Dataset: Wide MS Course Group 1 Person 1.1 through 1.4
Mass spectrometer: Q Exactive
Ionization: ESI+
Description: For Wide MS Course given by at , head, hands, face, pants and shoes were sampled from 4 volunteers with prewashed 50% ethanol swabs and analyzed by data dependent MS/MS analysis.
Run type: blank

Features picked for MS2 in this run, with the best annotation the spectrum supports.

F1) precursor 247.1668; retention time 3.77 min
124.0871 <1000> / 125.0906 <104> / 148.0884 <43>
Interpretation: Composition C12H19N6+; not identified further. Confidence 0.97.
Peak formulas, by exact mass: 124.0871 C6H10N3+ (loss of C6H9N3)

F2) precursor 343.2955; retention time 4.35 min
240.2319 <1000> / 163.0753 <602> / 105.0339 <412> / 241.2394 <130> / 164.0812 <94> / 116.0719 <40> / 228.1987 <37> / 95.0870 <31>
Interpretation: Composition C19H39N2O3+; not identified further. Confidence 1.00.
Peak formulas, by exact mass: 105.0339 C7H5O+; 163.0753 C10H11O2+ (loss of C9H28N2O); 240.2319 C15H30NO+ (loss of C4H9NO2)

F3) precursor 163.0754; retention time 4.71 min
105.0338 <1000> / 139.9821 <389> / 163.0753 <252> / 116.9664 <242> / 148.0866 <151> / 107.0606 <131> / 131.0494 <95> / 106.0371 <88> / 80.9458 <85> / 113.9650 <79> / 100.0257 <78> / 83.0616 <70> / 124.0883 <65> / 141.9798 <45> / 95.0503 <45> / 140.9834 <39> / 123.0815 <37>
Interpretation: Composition C10H11O2+; not identified further. Confidence 0.92.
Possible structures for C10H10O2 [M+H]+ (probability): 0.10 Benzoylacetone, CC(=O)CC(=O)c1ccccc1; 0.06 Allyl benzoate, C=CCOC(=O)c1ccccc1; 0.84 something else
Peak formulas, by exact mass: 95.0503 C6H7O+ (loss of C4H4O); 105.0338 C7H5O+ (loss of C3H6O); 131.0494 C9H7O+ (loss of CH4O); 163.0753 C10H11O2+ (precursor)

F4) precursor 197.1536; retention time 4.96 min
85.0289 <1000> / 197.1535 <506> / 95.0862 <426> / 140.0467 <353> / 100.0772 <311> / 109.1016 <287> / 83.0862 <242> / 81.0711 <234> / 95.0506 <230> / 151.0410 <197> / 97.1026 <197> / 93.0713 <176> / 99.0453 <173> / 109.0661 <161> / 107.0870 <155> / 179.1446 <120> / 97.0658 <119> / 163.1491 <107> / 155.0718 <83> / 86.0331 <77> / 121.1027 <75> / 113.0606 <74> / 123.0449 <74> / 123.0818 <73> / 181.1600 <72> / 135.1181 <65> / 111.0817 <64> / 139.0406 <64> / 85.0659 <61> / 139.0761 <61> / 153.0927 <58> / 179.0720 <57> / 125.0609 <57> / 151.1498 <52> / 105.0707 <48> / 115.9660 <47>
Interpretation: Composition C12H21O2+; not identified further. Confidence 0.99.
Possible structures for C12H20O2 [M+H]+ (probability): 0.19 octyl but-2-ynoate, CC#CC(=O)OCCCCCCCC; 0.81 something else
Peak formulas, by exact mass: 83.0862 C6H11+ (loss of C6H10O2); 85.0289 C4H5O2+ (loss of C8H16); 85.0659 C5H9O+ (loss of C7H12O); 95.0862 C7H11+ (loss of C5H10O2); 97.0658 C6H9O+ (loss of C6H12O); 99.0453 C5H7O2+ (loss of C7H14); 105.0707 C8H9+ (loss of C4H12O2); 109.0661 C7H9O+ (loss of C5H12O); 109.1016 C8H13+ (loss of C4H8O2); 111.0817 C7H11O+ (loss of C5H10O); 113.0606 C6H9O2+ (loss of C6H12); 125.0609 C7H9O2+ (loss of C5H12); 135.1181 C10H15+ (loss of C2H6O2); 139.0761 C8H11O2+ (loss of C4H10); 197.1535 C12H21O2+ (precursor)

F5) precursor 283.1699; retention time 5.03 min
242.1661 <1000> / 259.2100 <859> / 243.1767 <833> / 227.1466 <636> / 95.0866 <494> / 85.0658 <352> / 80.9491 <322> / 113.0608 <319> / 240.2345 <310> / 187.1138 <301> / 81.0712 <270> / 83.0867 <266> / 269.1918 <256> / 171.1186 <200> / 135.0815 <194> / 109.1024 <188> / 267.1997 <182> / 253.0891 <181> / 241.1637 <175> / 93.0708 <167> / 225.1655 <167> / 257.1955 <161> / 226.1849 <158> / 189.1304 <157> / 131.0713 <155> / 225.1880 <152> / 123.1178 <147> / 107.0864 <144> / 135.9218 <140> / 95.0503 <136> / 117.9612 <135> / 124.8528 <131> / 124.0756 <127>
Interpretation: Unknown.

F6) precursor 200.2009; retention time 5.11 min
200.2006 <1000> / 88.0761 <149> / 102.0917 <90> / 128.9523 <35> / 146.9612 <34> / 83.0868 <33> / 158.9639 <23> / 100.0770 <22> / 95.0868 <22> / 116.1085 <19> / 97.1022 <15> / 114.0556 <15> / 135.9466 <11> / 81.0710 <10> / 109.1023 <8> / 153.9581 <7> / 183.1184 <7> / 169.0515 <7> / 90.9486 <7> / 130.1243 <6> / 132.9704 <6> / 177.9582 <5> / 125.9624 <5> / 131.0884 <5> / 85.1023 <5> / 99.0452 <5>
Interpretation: Likely formula C12H25NO ([M+H]+, ion C12H26NO+). Confidence 0.99.
Possible structures for C12H25NO [M+H]+ (probability): 0.30 N,N-Dimethyldecanamide, CCCCCCCCCC(=O)N(C)C; 0.10 Dodecanamide, CCCCCCCCCCCC(N)=O; 0.60 something else
Peak formulas, by exact mass: 81.0710 C6H9+ (loss of C6H17NO); 88.0761 C4H10NO+ (loss of C8H16); 97.1022 C7H13+ (loss of C5H13NO); 102.0917 C5H12NO+ (loss of C7H14); 109.1023 C8H13+ (loss of C4H13NO); 200.2006 C12H26NO+ (precursor)

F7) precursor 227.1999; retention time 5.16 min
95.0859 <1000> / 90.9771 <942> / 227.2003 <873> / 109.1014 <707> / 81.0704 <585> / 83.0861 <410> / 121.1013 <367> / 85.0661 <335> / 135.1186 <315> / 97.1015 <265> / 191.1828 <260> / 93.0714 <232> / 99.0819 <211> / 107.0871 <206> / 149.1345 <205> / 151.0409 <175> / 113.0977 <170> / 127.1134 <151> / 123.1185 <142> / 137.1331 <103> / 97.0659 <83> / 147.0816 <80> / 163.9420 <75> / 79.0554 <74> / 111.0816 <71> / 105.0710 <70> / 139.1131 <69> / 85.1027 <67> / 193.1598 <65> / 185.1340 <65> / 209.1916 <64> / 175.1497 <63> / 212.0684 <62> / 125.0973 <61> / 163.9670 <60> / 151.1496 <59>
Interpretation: Likely formula C14H26O2 ([M+H]+, ion C14H27O2+). Confidence 0.98.
Peak formulas, by exact mass: 79.0554 C6H7+ (loss of C8H20O2); 81.0704 C6H9+ (loss of C8H18O2); 83.0861 C6H11+ (loss of C8H16O2); 95.0859 C7H11+ (loss of C7H16O2); 97.0659 C6H9O+ (loss of C8H18O); 97.1015 C7H13+ (loss of C7H14O2); 105.0710 C8H9+ (loss of C6H18O2); 109.1014 C8H13+ (loss of C6H14O2); 111.0816 C7H11O+ (loss of C7H16O); 121.1013 C9H13+ (loss of C5H14O2); 125.0973 C8H13O+ (loss of C6H14O); 137.1331 C10H17+ (loss of C4H10O2); 139.1131 C9H15O+ (loss of C5H12O); 193.1598 C13H21O+ (loss of CH6O); 227.2003 C14H27O2+ (precursor)

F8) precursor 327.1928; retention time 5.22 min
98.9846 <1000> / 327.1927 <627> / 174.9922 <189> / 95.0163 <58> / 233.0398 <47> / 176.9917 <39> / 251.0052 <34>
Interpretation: Composition C19H28NaO3+; not identified further. This ion alone may not settle the call. Confidence 0.98.

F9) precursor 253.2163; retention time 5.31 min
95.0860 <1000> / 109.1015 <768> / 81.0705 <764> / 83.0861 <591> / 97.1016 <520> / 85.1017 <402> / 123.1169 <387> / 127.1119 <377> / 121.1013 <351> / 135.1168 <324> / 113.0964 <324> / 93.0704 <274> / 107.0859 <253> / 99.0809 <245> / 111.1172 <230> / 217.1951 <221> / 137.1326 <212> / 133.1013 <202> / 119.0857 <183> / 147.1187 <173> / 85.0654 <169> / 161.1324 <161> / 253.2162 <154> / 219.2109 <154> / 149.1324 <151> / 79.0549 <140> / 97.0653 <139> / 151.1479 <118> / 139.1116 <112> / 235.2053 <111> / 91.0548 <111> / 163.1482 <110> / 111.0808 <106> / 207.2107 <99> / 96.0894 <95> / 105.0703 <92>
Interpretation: Composition C16H29O2+; not identified further. Confidence 1.00.
Peak formulas, by exact mass: 79.0549 C6H7+ (loss of C10H22O2); 81.0705 C6H9+ (loss of C10H20O2); 83.0861 C6H11+ (loss of C10H18O2); 85.0654 C5H9O+ (loss of C11H20O); 85.1017 C6H13+ (loss of C10H16O2); 91.0548 C7H7+ (loss of C9H22O2); 93.0704 C7H9+ (loss of C9H20O2); 95.0860 C7H11+ (loss of C9H18O2); 97.0653 C6H9O+ (loss of C10H20O); 97.1016 C7H13+ (loss of C9H16O2); 99.0809 C6H11O+ (loss of C10H18O); 105.0703 C8H9+ (loss of C8H20O2); 107.0859 C8H11+ (loss of C8H18O2); 109.1015 C8H13+ (loss of C8H16O2); 111.0808 C7H11O+ (loss of C9H18O); 111.1172 C8H15+ (loss of C8H14O2); 113.0964 C7H13O+ (loss of C9H16O); 119.0857 C9H11+ (loss of C7H18O2); 121.1013 C9H13+ (loss of C7H16O2); 123.1169 C9H15+ (loss of C7H14O2); 127.1119 C8H15O+ (loss of C8H14O); 133.1013 C10H13+ (loss of C6H16O2); 135.1168 C10H15+ (loss of C6H14O2); 137.1326 C10H17+ (loss of C6H12O2); 139.1116 C9H15O+ (loss of C7H14O); 149.1324 C11H17+ (loss of C5H12O2); 151.1479 C11H19+ (loss of C5H10O2); 163.1482 C12H19+ (loss of C4H10O2); 207.2107 C15H27+ (loss of CH2O2); 217.1951 C16H25+ (loss of 2 H2O); 235.2053 C16H27O+ (loss of H2O); 253.2162 C16H29O2+ (precursor)

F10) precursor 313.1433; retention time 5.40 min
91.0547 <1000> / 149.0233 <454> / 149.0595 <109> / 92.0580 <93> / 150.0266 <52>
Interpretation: [M+H]+ of C19H20O4: Benzyl butyl phthalate, CCCCOC(=O)c1ccccc1C(=O)OCc1ccccc1, or an isomer much like it. Confidence 0.96.
Possible structures for C19H20O4 [M+H]+ (probability): 0.96 Benzyl butyl phthalate, CCCCOC(=O)c1ccccc1C(=O)OCc1ccccc1; 0.04 something else
Peak formulas, by exact mass: 91.0547 C7H7+; 149.0233 C8H5O3+ (loss of C11H16O); 149.0595 C9H9O2+ (loss of C10H12O2)

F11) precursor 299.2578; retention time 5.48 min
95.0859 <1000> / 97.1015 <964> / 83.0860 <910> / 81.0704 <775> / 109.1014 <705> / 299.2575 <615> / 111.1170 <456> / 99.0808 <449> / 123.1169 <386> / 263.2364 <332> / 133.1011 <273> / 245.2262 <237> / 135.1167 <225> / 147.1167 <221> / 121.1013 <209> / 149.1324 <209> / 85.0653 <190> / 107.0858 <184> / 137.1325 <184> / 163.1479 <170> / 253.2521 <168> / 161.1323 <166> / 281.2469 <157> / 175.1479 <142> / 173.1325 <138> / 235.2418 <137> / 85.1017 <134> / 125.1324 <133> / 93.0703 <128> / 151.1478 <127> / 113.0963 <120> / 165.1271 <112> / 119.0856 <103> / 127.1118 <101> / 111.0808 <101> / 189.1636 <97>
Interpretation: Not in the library, but it fragments like FA 18:2 offset by +18.0106 = +H2O. (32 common, 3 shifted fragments) Ion formula C18H35O3+. Likely change: water added: a hydrated form, or a less dehydrated ion of the same compound. The formula is firmer than the structure.
Peak formulas, by exact mass: 81.0704 C6H9+; 83.0860 C6H11+; 85.0653 C5H9O+; 85.1017 C6H13+; 93.0703 C7H9+; 95.0859 C7H11+; 97.1015 C7H13+; 99.0808 C6H11O+; 107.0858 C8H11+ (loss of C10H24O3); 109.1014 C8H13+ (loss of C10H22O3); 111.0808 C7H11O+ (loss of C11H24O2); 111.1170 C8H15+ (loss of C10H20O3); 113.0963 C7H13O+ (loss of C11H22O2); 119.0856 C9H11+ (loss of C9H24O3); 121.1013 C9H13+ (loss of C9H22O3); 123.1169 C9H15+ (loss of C9H20O3); 125.1324 C9H17+ (loss of C9H18O3); 127.1118 C8H15O+ (loss of C10H20O2); 133.1011 C10H13+ (loss of C8H22O3); 135.1167 C10H15+ (loss of C8H20O3); 137.1325 C10H17+ (loss of C8H18O3); 147.1167 C11H15+ (loss of C7H20O3); 149.1324 C11H17+ (loss of C7H18O3); 151.1478 C11H19+ (loss of C7H16O3); 161.1323 C12H17+ (loss of C6H18O3); 163.1479 C12H19+ (loss of C6H16O3); 245.2262 C18H29+ (loss of 3 H2O); 299.2575 C18H35O3+ (precursor)

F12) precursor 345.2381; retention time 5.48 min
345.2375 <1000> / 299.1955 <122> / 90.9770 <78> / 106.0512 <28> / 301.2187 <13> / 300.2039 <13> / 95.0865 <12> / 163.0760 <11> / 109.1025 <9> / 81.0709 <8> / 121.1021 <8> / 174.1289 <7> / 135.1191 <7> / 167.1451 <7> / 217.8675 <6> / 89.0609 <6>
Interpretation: Unknown.

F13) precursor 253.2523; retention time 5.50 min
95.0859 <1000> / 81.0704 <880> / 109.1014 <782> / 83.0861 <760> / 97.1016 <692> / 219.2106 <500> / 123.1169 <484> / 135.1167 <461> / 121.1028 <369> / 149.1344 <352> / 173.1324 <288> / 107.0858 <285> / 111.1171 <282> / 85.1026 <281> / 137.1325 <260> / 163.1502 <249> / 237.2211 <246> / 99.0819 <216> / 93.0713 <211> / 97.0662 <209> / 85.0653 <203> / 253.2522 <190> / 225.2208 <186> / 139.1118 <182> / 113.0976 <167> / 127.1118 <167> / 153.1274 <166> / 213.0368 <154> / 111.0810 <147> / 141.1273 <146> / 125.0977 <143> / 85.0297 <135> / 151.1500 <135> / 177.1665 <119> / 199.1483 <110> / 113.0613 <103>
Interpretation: Composition C17H33O+; not identified further. Confidence 1.00.
Possible structures (probability): 0.06 Methyl hexadecanoate, CCCCCCCCCCCCCCCC(=O)OC as [M+H-H2O]+; 0.06 FA 17:0, CCCCCCCCCCCCCCCCC(=O)O as [M+H-H2O]+; 0.05 heptadec-10-en-2-one, CCCCCCC=CCCCCCCCC(C)=O as [M+H]+; 0.04 4-hydroxyheptadecan-6-one, CCCCCCCCCCCC(=O)CC(O)CCC as [M+H-H2O]+; 0.79 something else
Peak formulas, by exact mass: 81.0704 C6H9+ (loss of C11H24O); 83.0861 C6H11+ (loss of C11H22O); 85.0653 C5H9O+ (loss of C12H24); 95.0859 C7H11+ (loss of C10H22O); 97.1016 C7H13+ (loss of C10H20O); 107.0858 C8H11+ (loss of C9H22O); 109.1014 C8H13+ (loss of C9H20O); 111.0810 C7H11O+ (loss of C10H22); 111.1171 C8H15+ (loss of C9H18O); 123.1169 C9H15+ (loss of C8H18O); 127.1118 C8H15O+ (loss of C9H18); 135.1167 C10H15+ (loss of C7H18O); 137.1325 C10H17+ (loss of C7H16O); 139.1118 C9H15O+ (loss of C8H18); 141.1273 C9H17O+ (loss of C8H16); 153.1274 C10H17O+ (loss of C7H16); 219.2106 C16H27+ (loss of CH6O); 237.2211 C16H29O+ (loss of CH4); 253.2522 C17H33O+ (precursor)

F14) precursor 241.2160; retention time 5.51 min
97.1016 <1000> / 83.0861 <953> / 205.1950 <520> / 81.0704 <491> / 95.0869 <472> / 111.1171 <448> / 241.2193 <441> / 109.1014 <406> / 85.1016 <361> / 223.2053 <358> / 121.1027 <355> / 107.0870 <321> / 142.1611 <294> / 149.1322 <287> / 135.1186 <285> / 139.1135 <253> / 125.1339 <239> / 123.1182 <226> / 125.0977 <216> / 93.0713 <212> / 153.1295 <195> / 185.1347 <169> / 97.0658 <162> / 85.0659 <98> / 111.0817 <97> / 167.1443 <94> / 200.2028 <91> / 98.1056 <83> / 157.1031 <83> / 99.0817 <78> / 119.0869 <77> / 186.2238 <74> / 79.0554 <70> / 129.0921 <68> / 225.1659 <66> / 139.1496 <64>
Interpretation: Likely formula C15H28O2 ([M+H]+, ion C15H29O2+). Confidence 0.97.
Peak formulas, by exact mass: 79.0554 C6H7+ (loss of C9H22O2); 81.0704 C6H9+ (loss of C9H20O2); 83.0861 C6H11+ (loss of C9H18O2); 85.0659 C5H9O+ (loss of C10H20O); 85.1016 C6H13+ (loss of C9H16O2); 97.0658 C6H9O+ (loss of C9H20O); 97.1016 C7H13+ (loss of C8H16O2); 109.1014 C8H13+ (loss of C7H16O2); 111.0817 C7H11O+ (loss of C8H18O); 111.1171 C8H15+ (loss of C7H14O2); 129.0921 C7H13O2+ (loss of C8H16); 167.1443 C11H19O+ (loss of C4H10O); 205.1950 C15H25+ (loss of 2 H2O); 223.2053 C15H27O+ (loss of H2O); 241.2193 C15H29O2+ (precursor)

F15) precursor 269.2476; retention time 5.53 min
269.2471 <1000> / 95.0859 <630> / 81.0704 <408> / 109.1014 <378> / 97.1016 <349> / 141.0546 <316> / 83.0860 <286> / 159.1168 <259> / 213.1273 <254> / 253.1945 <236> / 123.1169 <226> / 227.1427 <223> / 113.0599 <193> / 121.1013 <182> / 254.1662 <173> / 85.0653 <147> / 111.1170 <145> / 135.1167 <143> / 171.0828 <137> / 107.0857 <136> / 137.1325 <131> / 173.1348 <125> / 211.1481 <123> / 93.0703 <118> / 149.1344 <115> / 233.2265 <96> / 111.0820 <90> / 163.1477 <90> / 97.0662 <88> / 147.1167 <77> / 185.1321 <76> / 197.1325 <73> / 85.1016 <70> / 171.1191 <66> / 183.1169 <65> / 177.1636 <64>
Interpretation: Composition C17H33O2+; not identified further. Confidence 0.99.
Peak formulas, by exact mass: 81.0704 C6H9+ (loss of C11H24O2); 83.0860 C6H11+ (loss of C11H22O2); 85.0653 C5H9O+ (loss of C12H24O); 85.1016 C6H13+ (loss of C11H20O2); 93.0703 C7H9+ (loss of C10H24O2); 95.0859 C7H11+ (loss of C10H22O2); 97.1016 C7H13+ (loss of C10H20O2); 107.0857 C8H11+ (loss of C9H22O2); 109.1014 C8H13+ (loss of C9H20O2); 111.1170 C8H15+ (loss of C9H18O2); 113.0599 C6H9O2+ (loss of C11H24); 121.1013 C9H13+ (loss of C8H20O2); 123.1169 C9H15+ (loss of C8H18O2); 135.1167 C10H15+ (loss of C7H18O2); 137.1325 C10H17+ (loss of C7H16O2); 147.1167 C11H15+ (loss of C6H18O2); 233.2265 C17H29+ (loss of 2 H2O); 269.2471 C17H33O2+ (precursor)

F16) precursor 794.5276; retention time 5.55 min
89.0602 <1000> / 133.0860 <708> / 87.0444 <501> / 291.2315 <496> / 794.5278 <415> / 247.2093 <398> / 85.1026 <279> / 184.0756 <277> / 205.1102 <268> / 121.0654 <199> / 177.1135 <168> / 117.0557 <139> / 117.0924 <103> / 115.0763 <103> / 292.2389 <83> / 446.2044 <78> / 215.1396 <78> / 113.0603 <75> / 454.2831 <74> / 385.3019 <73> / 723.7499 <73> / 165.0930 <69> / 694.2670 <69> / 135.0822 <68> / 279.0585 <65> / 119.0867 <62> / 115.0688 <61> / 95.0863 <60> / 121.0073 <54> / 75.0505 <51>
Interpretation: Composition C40H76NO14+; not identified further. Confidence 0.93.
Peak formulas, by exact mass: 87.0444 C4H7O2+; 89.0602 C4H9O2+; 95.0863 C7H11+; 113.0603 C6H9O2+; 115.0763 C6H11O2+; 117.0557 C5H9O3+; 119.0867 C9H11+; 121.0654 C8H9O+; 133.0860 C6H13O3+; 177.1135 C8H17O4+; 184.0756 C12H10NO+; 205.1102 C12H15NO2+•; 794.5278 C40H76NO14+ (precursor)

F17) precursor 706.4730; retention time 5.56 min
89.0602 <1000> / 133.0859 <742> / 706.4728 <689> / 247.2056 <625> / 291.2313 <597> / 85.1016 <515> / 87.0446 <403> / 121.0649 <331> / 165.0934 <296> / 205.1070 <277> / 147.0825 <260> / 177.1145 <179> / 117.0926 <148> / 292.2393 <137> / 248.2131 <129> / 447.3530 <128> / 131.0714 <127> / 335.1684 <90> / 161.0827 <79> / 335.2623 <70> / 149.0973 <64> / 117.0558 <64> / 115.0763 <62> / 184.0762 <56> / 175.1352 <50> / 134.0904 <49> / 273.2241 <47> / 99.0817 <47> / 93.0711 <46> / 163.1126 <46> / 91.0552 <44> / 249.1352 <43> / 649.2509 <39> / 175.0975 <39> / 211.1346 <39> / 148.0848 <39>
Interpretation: Likely formula C36H64O12 ([M+NH4]+, ion C36H68NO12+). Confidence 0.92.
Possible structures for C36H64O12 [M+NH4]+ (probability): 0.25 CCCCCCCCCc1ccc(OCCOCCOCCOCCOCCOCCOCCOCCOCCOCCC(=O)O)cc1; 0.04 CCCCCCCCCc1ccc(OCCOCCOCCOCCOCCOCCOCCOCCOCCOCC(=O)OC)cc1; 0.71 something else
Peak formulas, by exact mass: 85.1016 C6H13+; 87.0446 C4H7O2+; 89.0602 C4H9O2+; 91.0552 C7H7+; 93.0711 C7H9+; 115.0763 C6H11O2+; 117.0558 C5H9O3+; 121.0649 C8H9O+; 131.0714 C6H11O3+; 133.0859 C6H13O3+; 149.0973 C10H13O+; 163.1126 C11H15O+; 177.1145 C11H15NO+•; 184.0762 C12H10NO+; 205.1070 C9H17O5+; 247.2056 C17H27O+; 706.4728 C36H68NO12+ (precursor)

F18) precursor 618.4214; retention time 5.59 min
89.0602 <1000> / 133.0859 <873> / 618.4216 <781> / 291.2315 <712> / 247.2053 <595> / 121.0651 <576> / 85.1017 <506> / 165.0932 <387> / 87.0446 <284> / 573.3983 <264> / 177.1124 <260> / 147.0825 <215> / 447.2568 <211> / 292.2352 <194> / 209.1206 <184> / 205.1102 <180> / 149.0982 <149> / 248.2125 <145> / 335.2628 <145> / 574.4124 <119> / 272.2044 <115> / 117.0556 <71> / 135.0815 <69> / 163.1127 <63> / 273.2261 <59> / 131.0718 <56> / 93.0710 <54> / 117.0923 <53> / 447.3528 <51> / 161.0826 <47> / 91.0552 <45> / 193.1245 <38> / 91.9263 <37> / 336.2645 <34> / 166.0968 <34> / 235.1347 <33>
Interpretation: Likely formula C32H56O10 ([M+NH4]+, ion C32H60NO10+). Confidence 0.98.
Possible structures for C32H56O10 [M+NH4]+ (probability): 0.30 CCCCCCCCCc1ccc(OCCOCCOCCOCCOCCOCCOCCOCCC(=O)O)cc1; 0.03 CCCCCCCCCc1ccc(OCCOCCOCCOCCOCCOCCOCCOCC(=O)OC)cc1; 0.67 something else
Peak formulas, by exact mass: 85.1017 C6H13+; 87.0446 C4H7O2+; 89.0602 C4H9O2+; 91.0552 C7H7+; 93.0710 C7H9+; 117.0556 C5H9O3+; 117.0923 C6H13O2+; 121.0651 C8H9O+; 133.0859 C6H13O3+; 135.0815 C9H11O+; 163.1127 C11H15O+; 177.1124 C8H17O4+; 205.1102 C12H15NO2+•; 209.1206 C15H15N+•; 247.2053 C17H27O+; 618.4216 C32H60NO10+ (precursor)
